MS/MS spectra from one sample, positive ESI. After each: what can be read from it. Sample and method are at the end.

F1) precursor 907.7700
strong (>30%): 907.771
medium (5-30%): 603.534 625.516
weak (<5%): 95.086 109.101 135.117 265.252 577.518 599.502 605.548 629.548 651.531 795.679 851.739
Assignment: Assigned ions: 795.679 C50H92NaO5+, 651.531 C41H72NaO4+, 265.252 C18H33O+. Ion formula probably C57H104NaO6+. RT = 71.6 min

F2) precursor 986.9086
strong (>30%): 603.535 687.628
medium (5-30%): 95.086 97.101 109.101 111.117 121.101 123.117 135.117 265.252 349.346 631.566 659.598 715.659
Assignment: Fragments: 687.628 C45H83O4+, 603.535 C39H71O4+, 95.086 C7H11+. [M+NH4]+ of TG 60:3, C63H116O6 (rule-based lipid annotation). RT = 73.3 min

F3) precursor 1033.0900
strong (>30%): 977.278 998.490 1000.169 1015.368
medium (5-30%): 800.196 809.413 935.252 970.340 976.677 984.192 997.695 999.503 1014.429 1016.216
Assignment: Unassigned. RT = 74.3 min

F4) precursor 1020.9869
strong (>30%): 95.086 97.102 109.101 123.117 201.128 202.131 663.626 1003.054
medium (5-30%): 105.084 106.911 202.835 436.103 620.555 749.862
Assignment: Assigned ions: 663.626 C43H83O4+, 201.128 C14H17O+, 123.117 C9H15+, 109.101 C8H13+, 97.102 C7H13+, 95.086 C7H11+. Ion formula probably C65H130NO6+. RT = 75.6 min

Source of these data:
Organism or sample type: Homo sapiens
Acquired on: LTQ Orbitrap Velos
Material: primary human airway epithelial cells
Method: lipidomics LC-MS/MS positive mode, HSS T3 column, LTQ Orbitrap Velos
Treatment: mock infection
Time: 24 h
Title: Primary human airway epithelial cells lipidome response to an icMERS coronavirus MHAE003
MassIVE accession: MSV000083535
